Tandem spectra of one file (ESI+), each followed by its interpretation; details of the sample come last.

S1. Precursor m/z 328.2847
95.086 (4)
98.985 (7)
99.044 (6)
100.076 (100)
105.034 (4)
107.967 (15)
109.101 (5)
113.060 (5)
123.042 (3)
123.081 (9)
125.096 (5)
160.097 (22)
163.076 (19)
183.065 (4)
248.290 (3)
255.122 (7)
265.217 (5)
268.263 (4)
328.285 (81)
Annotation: Ion formula C19H38NO3+; adduct and structure open. (p = 0.95). It comes off at 5.1 min.
Peaks: 95.086 = C7H11+; 99.044 = C5H7O2+; 100.076 = C5H10NO+; 109.101 = C8H13+; 113.060 = C6H9O2+; 123.081 = C8H11O+; 125.096 = C8H13O+; 160.097 = C7H14NO3+ (C12H24 lost); 265.217 = C17H29O2+ (C2H9NO lost); 328.285 = precursor

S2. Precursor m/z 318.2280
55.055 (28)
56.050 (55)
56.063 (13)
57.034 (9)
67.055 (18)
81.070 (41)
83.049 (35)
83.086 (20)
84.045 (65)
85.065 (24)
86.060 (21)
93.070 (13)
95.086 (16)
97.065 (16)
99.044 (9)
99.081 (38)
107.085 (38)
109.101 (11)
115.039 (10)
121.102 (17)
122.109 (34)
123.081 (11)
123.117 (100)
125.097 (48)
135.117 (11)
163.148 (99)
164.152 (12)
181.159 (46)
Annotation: Ion formula C16H32NO5+; adduct and structure open. (p = 0.96). It comes off at 5.1 min.
Peaks: 55.055 = C4H7+; 57.034 = C3H5O+; 67.055 = C5H7+; 81.070 = C6H9+; 83.049 = C5H7O+; 83.086 = C6H11+; 85.065 = C5H9O+; 93.070 = C7H9+; 95.086 = C7H11+; 97.065 = C6H9O+; 99.044 = C5H7O2+; 99.081 = C6H11O+; 107.085 = C8H11+; 109.101 = C8H13+; 115.039 = C5H7O3+; 121.102 = C9H13+ (C7H19NO5 lost); 123.081 = C8H11O+ (C8H21NO4 lost); 123.117 = C9H15+ (C7H17NO5 lost); 125.097 = C8H13O+ (C8H19NO4 lost); 135.117 = C10H15+ (C6H17NO5 lost); 163.148 = C12H19+ (C4H13NO5 lost); 181.159 = C12H21O+ (C4H11NO4 lost)

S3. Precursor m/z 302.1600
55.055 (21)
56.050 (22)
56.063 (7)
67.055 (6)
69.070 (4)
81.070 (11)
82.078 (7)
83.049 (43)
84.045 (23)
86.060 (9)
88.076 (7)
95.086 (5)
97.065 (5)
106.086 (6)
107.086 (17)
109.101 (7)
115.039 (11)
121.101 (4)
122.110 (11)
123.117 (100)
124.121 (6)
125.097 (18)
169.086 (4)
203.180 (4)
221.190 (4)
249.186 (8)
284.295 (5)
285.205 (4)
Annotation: Ion formula C14H24NO6+; adduct and structure open. (p = 0.96). It comes off at 5.1 min.
Peaks: 55.055 = C4H7+; 56.050 = C3H6N+; 67.055 = C5H7+; 81.070 = C6H9+; 83.049 = C5H7O+; 84.045 = C4H6NO+; 86.060 = C4H8NO+; 88.076 = C4H10NO+; 95.086 = C7H11+; 97.065 = C6H9O+; 106.086 = C4H12NO2+ (C10H12O4 lost); 107.086 = C8H11+ (C6H13NO6 lost); 109.101 = C8H13+ (C6H11NO6 lost); 115.039 = C5H7O3+ (C9H17NO3 lost); 123.117 = C9H15+ (C5H9NO6 lost); 125.097 = C8H13O+ (C6H11NO5 lost); 169.086 = C9H13O3+ (C5H11NO3 lost)

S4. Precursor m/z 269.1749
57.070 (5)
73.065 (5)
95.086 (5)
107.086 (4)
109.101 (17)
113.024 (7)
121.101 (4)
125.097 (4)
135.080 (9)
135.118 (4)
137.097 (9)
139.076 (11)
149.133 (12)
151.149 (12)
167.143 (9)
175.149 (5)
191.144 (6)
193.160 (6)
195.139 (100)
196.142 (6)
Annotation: Ion C15H25O4+, likely [M+H]+ of C15H24O4; structure open. (p = 0.90). It comes off at 5.2 min.
Peaks: 57.070 = C4H9+; 73.065 = C4H9O+ (C11H16O3 lost); 95.086 = C7H11+ (C8H14O4 lost); 107.086 = C8H11+ (C7H14O4 lost); 109.101 = C8H13+ (C7H12O4 lost); 113.024 = C5H5O3+ (C10H20O lost); 121.101 = C9H13+ (C6H12O4 lost); 135.080 = C9H11O+ (C6H14O3 lost); 137.097 = C9H13O+ (C6H12O3 lost); 139.076 = C8H11O2+ (C7H14O2 lost); 149.133 = C11H17+ (C4H8O4 lost); 151.149 = C11H19+ (C4H6O4 lost); 167.143 = C11H19O+ (C4H6O3 lost); 175.149 = C13H19+ (C2H6O4 lost); 191.144 = C13H19O+ (C2H6O3 lost); 193.160 = C13H21O+ (C2H4O3 lost); 195.139 = C12H19O2+ (C3H6O2 lost)

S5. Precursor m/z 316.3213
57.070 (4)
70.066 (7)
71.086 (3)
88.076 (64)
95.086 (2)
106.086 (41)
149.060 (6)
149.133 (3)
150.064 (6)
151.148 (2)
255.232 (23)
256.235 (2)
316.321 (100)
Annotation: Ion formula C19H42NO2+; adduct and structure open. (p = 1.00). It comes off at 5.2 min.
Peaks: 57.070 = C4H9+; 71.086 = C5H11+; 316.321 = precursor

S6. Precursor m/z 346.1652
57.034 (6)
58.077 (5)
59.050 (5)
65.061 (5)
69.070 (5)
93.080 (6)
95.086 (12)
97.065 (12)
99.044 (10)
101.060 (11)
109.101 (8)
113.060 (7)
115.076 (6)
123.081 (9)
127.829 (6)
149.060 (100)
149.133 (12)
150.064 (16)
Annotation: Ion formula C19H24NO5+; adduct and structure open. (p = 0.99). It comes off at 5.3 min.
Peaks: 57.034 = C3H5O+; 59.050 = C3H7O+; 69.070 = C5H9+; 95.086 = C7H11+; 97.065 = C6H9O+; 99.044 = C5H7O2+; 101.060 = C5H9O2+; 109.101 = C8H13+; 113.060 = C6H9O2+; 115.076 = C6H11O2+; 123.081 = C8H11O+; 149.060 = C9H9O2+ (C10H15NO3 lost); 149.133 = C11H17+ (C8H7NO5 lost)

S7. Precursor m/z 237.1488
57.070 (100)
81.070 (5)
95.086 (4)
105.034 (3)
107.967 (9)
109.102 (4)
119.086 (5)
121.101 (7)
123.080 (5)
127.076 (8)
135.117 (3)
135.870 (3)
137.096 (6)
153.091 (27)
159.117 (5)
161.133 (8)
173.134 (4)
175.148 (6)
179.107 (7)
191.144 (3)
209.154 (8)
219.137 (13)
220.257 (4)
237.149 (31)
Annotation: Ion formula C14H21O3+; adduct and structure open. (p = 1.00). It comes off at 5.3 min.
Peaks: 57.070 = C4H9+ (C10H12O3 lost); 81.070 = C6H9+ (C8H12O3 lost); 119.086 = C9H11+ (C5H10O3 lost); 121.101 = C9H13+ (C5H8O3 lost); 123.080 = C8H11O+ (C6H10O2 lost); 127.076 = C7H11O2+ (C7H10O lost); 137.096 = C9H13O+ (C5H8O2 lost); 153.091 = C9H13O2+ (C5H8O lost); 159.117 = C12H15+ (C2H6O3 lost); 161.133 = C12H17+ (C2H4O3 lost); 173.134 = C13H17+ (CH2O2 + H2O lost); 175.148 = C13H19+ (CH2O3 lost); 179.107 = C11H15O2+ (C3H6O lost); 209.154 = C13H21O2+ (CO lost); 237.149 = precursor

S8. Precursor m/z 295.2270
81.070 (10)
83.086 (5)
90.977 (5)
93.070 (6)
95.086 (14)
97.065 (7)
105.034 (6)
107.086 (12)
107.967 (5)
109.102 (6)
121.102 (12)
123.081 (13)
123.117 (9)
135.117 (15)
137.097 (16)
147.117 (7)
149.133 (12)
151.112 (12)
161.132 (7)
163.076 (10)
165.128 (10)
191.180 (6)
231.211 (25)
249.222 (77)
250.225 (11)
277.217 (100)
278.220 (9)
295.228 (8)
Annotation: Ion C18H31O3+, likely [M+H]+ of C18H30O3; structure open. (p = 0.85). It comes off at 5.5 min.
Peaks: 81.070 = C6H9+; 83.086 = C6H11+; 93.070 = C7H9+; 95.086 = C7H11+; 97.065 = C6H9O+ (C12H22O2 lost); 105.034 = C7H5O+ (C11H26O2 lost); 107.086 = C8H11+ (C10H20O3 lost); 109.102 = C8H13+ (C10H18O3 lost); 121.102 = C9H13+ (C9H18O3 lost); 123.081 = C8H11O+ (C10H20O2 lost); 123.117 = C9H15+ (C9H16O3 lost); 135.117 = C10H15+ (C8H16O3 lost); 137.097 = C9H13O+ (C9H18O2 lost); 147.117 = C11H15+ (C7H16O3 lost); 149.133 = C11H17+ (C7H14O3 lost); 151.112 = C10H15O+ (C8H16O2 lost); 161.132 = C12H17+ (C6H14O3 lost); 165.128 = C11H17O+ (C7H14O2 lost); 191.180 = C14H23+ (C4H8O3 lost); 231.211 = C17H27+ (CH2O2 + H2O lost); 249.222 = C17H29O+ (CH2O2 lost); 277.217 = C18H29O2+ (H2O lost); 295.228 = precursor
Ranked candidates for C18H30O3 [M+H]+: 13-(3-oxocyclopenten-1-yl)tridecanoic acid, O=C(O)CCCCCCCCCCCCC1=CC(=O)CC1 8%; CCCCCC1=C(CCCCCCCC(=O)O)CCC1=O (in silico) 4%; 8-((1R,5S)-2-oxo-5-pentylcyclopent-3-en-1-yl)octanoic acid, CCCCCC1C=CC(=O)C1CCCCCCCC(=O)O 4%; other 84%

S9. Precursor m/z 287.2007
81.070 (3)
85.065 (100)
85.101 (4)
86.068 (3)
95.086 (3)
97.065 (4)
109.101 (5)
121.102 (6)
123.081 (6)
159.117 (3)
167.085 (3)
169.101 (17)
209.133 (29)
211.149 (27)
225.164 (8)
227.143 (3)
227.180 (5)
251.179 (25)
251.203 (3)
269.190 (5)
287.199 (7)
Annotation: Ion formula C19H27O2+; adduct and structure open. (p = 0.99). It comes off at 5.6 min.
Peaks: 85.065 = C5H9O+; 85.101 = C6H13+; 109.101 = C8H13+ (C11H14O2 lost); 121.102 = C9H13+ (C10H14O2 lost); 123.081 = C8H11O+ (C11H16O lost); 169.101 = C13H13+ (C6H14O2 lost); 209.133 = C16H17+ (C3H10O2 lost); 211.149 = C16H19+ (C3H8O2 lost); 225.164 = C17H21+ (C2H6O2 lost); 227.180 = C17H23+ (C2H4O2 lost); 251.179 = C19H23+ (2 H2O lost); 269.190 = C19H25O+ (H2O lost); 287.199 = precursor

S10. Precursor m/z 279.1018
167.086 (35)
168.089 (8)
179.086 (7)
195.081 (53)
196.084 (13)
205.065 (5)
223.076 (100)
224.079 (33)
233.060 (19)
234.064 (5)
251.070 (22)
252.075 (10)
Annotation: Ion formula C18H15O3+; adduct and structure open. (p = 1.00). It comes off at 5.7 min.
Peaks: 167.086 = C13H11+ (C5H4O3 lost); 179.086 = C14H11+ (C4H4O3 lost); 195.081 = C14H11O+ (C4H4O2 lost); 205.065 = C15H9O+ (C3H6O2 lost); 223.076 = C15H11O2+ (C3H4O lost); 233.060 = C16H9O2+ (C2H6O lost); 251.070 = C16H11O3+ (C2H4 lost)

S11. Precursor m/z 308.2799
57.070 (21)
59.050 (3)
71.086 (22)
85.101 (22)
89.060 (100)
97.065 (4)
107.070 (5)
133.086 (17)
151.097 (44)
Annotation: Ion C16H38NO4+, likely [M+NH4]+ of C16H34O4; structure open. (p = 0.96). It comes off at 5.8 min.
Peaks: 57.070 = C4H9+; 71.086 = C5H11+; 85.101 = C6H13+; 107.070 = C4H11O3+; 151.097 = C6H15O4+ (C10H23N lost)
Ranked candidates for C16H34O4 [M+NH4]+: 2-[2-(2-decoxyethoxy)ethoxy]ethanol, CCCCCCCCCCOCCOCCOCCO 49%; 2-[2-[2-(8-methylnonoxy)ethoxy]ethoxy]ethanol, CC(C)CCCCCCCOCCOCCOCCO 14%; 2-[2-[2-(3-methylnonoxy)ethoxy]ethoxy]ethanol, CCCCCCC(C)CCOCCOCCOCCO 6%; 2-[2-[2-(7-methylnonoxy)ethoxy]ethoxy]ethanol, CCC(C)CCCCCCOCCOCCOCCO 4%; other 27%

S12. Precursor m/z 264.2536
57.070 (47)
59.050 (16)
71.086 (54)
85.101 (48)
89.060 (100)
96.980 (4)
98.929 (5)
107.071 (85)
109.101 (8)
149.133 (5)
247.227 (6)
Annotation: Ion C14H34NO3+, likely [M+NH4]+ of C14H30O3; structure open. (p = 0.96). It comes off at 5.8 min.
Peaks: 57.070 = C4H9+; 59.050 = C3H7O+; 71.086 = C5H11+ (C9H23NO3 lost); 85.101 = C6H13+ (C8H21NO3 lost); 107.071 = C4H11O3+ (C10H23N lost); 109.101 = C8H13+ (C6H21NO3 lost); 247.227 = C14H31O3+ (NH3 lost)
Ranked candidates for C14H30O3 [M+NH4]+: 2-(2-decoxyethoxy)ethanol, CCCCCCCCCCOCCOCCO 24%; 2-[2-(8-methylnonoxy)ethoxy]ethanol, CC(C)CCCCCCCOCCOCCO 8%; 2-[2-(7-methylnonoxy)ethoxy]ethanol, CCC(C)CCCCCCOCCOCCO 4%; other 64%

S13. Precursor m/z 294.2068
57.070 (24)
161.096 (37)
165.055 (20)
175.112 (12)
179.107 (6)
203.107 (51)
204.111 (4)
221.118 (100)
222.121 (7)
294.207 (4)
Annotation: Ion formula C17H28NO3+; adduct and structure open. (p = 1.00). It comes off at 5.8 min.
Peaks: 57.070 = C4H9+; 161.096 = C11H13O+ (C6H15NO2 lost); 165.055 = C9H9O3+ (C8H19N lost); 175.112 = C12H15O+ (C5H13NO2 lost); 179.107 = C11H15O2+ (C6H13NO lost); 221.118 = C13H17O3+ (C4H11N lost); 294.207 = precursor

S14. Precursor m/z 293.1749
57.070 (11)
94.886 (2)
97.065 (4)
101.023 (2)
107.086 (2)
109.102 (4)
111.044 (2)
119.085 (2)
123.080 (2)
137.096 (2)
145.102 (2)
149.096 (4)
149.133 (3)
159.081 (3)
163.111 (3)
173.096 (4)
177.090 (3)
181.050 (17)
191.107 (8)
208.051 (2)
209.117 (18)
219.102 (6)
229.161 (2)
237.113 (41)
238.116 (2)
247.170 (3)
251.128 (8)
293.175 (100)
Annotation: Ion formula C17H25O4+; adduct and structure open. (p = 1.00). It comes off at 6.0 min.
Peaks: 57.070 = C4H9+; 97.065 = C6H9O+ (C11H16O3 lost); 101.023 = C4H5O3+ (C13H20O lost); 107.086 = C8H11+ (C9H14O4 lost); 109.102 = C8H13+ (C9H12O4 lost); 111.044 = C6H7O2+ (C11H18O2 lost); 119.085 = C9H11+ (C8H14O4 lost); 123.080 = C8H11O+ (C9H14O3 lost); 137.096 = C9H13O+ (C8H12O3 lost); 145.102 = C11H13+ (C6H12O4 lost); 149.096 = C10H13O+ (C7H12O3 lost); 149.133 = C11H17+ (C6H8O4 lost); 159.081 = C11H11O+ (C6H14O3 lost); 173.096 = C12H13O+ (C5H12O3 lost); 177.090 = C11H13O2+ (C6H12O2 lost); 181.050 = C9H9O4+ (C8H16 lost); 191.107 = C12H15O2+ (C5H10O2 lost); 209.117 = C12H17O3+ (C5H8O lost); 219.102 = C13H15O3+ (C4H10O lost); 237.113 = C13H17O4+ (C4H8 lost); 247.170 = C16H23O2+ (CH2O2 lost); 251.128 = C14H19O4+ (C3H6 lost); 293.175 = precursor

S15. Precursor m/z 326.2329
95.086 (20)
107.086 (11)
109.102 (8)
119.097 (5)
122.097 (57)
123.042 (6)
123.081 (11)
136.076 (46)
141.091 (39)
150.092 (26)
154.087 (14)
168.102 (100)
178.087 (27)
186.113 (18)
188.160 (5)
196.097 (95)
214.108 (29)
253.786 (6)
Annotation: Ion formula C18H32NO4+; adduct and structure open. (p = 1.00). It comes off at 6.1 min.
Peaks: 95.086 = C7H11+; 107.086 = C8H11+; 109.102 = C8H13+; 122.097 = C8H12N+; 123.081 = C8H11O+; 136.076 = C8H10NO+ (C10H22O3 lost); 141.091 = C8H13O2+ (C10H19NO2 lost); 150.092 = C9H12NO+ (C9H20O3 lost); 154.087 = C8H12NO2+ (C10H20O2 lost); 168.102 = C9H14NO2+ (C9H18O2 lost); 178.087 = C10H12NO2+ (C8H20O2 lost); 186.113 = C9H16NO3+ (C9H16O lost); 196.097 = C10H14NO3+ (C8H18O lost); 214.108 = C10H16NO4+ (C8H16 lost)

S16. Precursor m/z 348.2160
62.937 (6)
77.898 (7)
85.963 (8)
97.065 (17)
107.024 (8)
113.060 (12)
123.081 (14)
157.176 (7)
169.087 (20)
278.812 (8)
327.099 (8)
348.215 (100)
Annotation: Ion C18H31NNaO4+, likely [M+Na]+ of C18H31NO4; structure open. Another ion of the same compound would help confirm this. (p = 0.91). It comes off at 6.1 min.
Peaks: 97.065 = C6H9O+; 113.060 = C6H9O2+; 123.081 = C8H11O+; 169.087 = C9H13O3+ (C9H18NNaO lost); 348.215 = precursor

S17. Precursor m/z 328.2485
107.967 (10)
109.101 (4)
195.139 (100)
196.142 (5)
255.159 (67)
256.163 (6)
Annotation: Ion C18H34NO4+, likely [M+NH4]+ of C18H30O4; structure open. (p = 0.94). It comes off at 6.1 min.
Peaks: 109.101 = C8H13+; 195.139 = C12H19O2+ (C6H15NO2 lost); 255.159 = C14H23O4+ (C4H11N lost)

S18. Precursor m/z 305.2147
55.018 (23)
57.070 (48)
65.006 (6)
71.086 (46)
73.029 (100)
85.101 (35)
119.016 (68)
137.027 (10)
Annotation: Ion C16H33O3S+, likely [M+H]+ of C16H32O3S; structure open. (p = 0.98). It comes off at 6.2 min.
Peaks: 55.018 = C3H3O+; 57.070 = C4H9+; 65.006 = CH5OS+; 71.086 = C5H11+; 73.029 = C3H5O2+; 85.101 = C6H13+; 119.016 = C4H7O2S+ (C12H26O lost); 137.027 = C4H9O3S+ (C12H24 lost)
Ranked candidates for C16H32O3S [M+H]+: CCCCCCCCCCCCOC(=O)CC[S+](C)[O-] (in silico) 16%; other 84%

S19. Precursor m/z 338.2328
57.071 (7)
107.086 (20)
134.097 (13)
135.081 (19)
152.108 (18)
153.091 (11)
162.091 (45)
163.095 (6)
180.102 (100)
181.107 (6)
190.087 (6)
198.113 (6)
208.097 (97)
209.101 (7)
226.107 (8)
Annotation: Ion C19H32NO4+, likely [M+H]+ of C19H31NO4; structure open. (p = 0.90). It comes off at 6.3 min.
Peaks: 57.071 = C4H9+; 107.086 = C8H11+; 134.097 = C9H12N+; 135.081 = C9H11O+; 152.108 = C9H14NO+ (C10H18O3 lost); 153.091 = C9H13O2+ (C10H19NO2 lost); 162.091 = C10H12NO+ (C9H20O3 lost); 180.102 = C10H14NO2+ (C9H18O2 lost); 198.113 = C10H16NO3+ (C9H16O lost); 208.097 = C11H14NO3+ (C8H18O lost)

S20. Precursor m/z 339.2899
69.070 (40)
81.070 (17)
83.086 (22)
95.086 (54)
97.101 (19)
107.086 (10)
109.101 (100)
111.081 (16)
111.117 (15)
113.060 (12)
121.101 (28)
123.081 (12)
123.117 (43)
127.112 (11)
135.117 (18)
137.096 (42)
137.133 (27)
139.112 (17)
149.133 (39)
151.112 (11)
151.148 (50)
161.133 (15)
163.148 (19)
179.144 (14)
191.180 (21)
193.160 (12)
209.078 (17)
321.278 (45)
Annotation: Ion formula C21H39O3+; adduct and structure open. (p = 0.99). It comes off at 6.5 min.
Peaks: 69.070 = C5H9+; 81.070 = C6H9+; 83.086 = C6H11+; 95.086 = C7H11+; 97.101 = C7H13+; 107.086 = C8H11+; 109.101 = C8H13+; 111.081 = C7H11O+; 111.117 = C8H15+; 113.060 = C6H9O2+; 121.101 = C9H13+; 123.081 = C8H11O+; 123.117 = C9H15+; 127.112 = C8H15O+; 135.117 = C10H15+; 137.096 = C9H13O+; 137.133 = C10H17+; 139.112 = C9H15O+; 149.133 = C11H17+ (C10H22O3 lost); 151.112 = C10H15O+ (C11H24O2 lost); 151.148 = C11H19+ (C10H20O3 lost); 161.133 = C12H17+ (C9H22O3 lost); 163.148 = C12H19+ (C9H20O3 lost); 179.144 = C12H19O+ (C9H20O2 lost); 191.180 = C14H23+ (C7H16O3 lost); 193.160 = C13H21O+ (C8H18O2 lost); 321.278 = C21H37O2+ (H2O lost)

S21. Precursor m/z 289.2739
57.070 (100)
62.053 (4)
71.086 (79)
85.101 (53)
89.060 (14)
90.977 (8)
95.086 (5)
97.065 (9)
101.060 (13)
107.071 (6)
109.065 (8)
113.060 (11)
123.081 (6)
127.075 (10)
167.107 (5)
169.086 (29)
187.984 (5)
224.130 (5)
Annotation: Ion C17H37O3+, likely [M+H]+ of C17H36O3; structure open. Class: Organooxygen compounds. (p = 0.93). It comes off at 6.5 min.
Peaks: 57.070 = C4H9+; 71.086 = C5H11+; 85.101 = C6H13+; 95.086 = C7H11+ (C10H26O3 lost); 97.065 = C6H9O+ (C11H28O2 lost); 101.060 = C5H9O2+ (C12H28O lost); 107.071 = C4H11O3+ (C13H26 lost)
Ranked candidates for C17H36O3 [M+H]+: 2-(2-tridecoxyethoxy)ethanol, CCCCCCCCCCCCCOCCOCCO 27%; other 73%

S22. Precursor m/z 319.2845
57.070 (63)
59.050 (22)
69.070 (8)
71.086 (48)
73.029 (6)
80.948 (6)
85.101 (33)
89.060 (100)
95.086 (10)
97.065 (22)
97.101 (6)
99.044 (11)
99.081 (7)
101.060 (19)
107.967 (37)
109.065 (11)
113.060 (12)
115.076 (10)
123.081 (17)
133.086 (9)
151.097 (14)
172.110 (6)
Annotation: Ion C18H39O4+, likely [M+H]+ of C18H38O4; structure open. Class: Organooxygen compounds. (p = 0.87). It comes off at 6.5 min.
Peaks: 57.070 = C4H9+; 59.050 = C3H7O+; 69.070 = C5H9+; 71.086 = C5H11+; 73.029 = C3H5O2+; 85.101 = C6H13+; 95.086 = C7H11+; 97.065 = C6H9O+; 97.101 = C7H13+; 99.044 = C5H7O2+; 99.081 = C6H11O+; 101.060 = C5H9O2+; 109.065 = C7H9O+; 113.060 = C6H9O2+; 115.076 = C6H11O2+; 123.081 = C8H11O+ (C10H28O3 lost); 151.097 = C6H15O4+ (C12H24 lost)
Ranked candidates for C18H38O4 [M+H]+: Triethylene Glycol Monododecyl Ether, CCCCCCCCCCCCOCCOCCOCCO 21%; other 79%

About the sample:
Species: Homo sapiens
Mass spectrometer: Q Exactive
This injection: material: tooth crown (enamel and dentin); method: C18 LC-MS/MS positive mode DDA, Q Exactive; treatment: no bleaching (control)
Study: phase 3 300 human teeth samples
Tags: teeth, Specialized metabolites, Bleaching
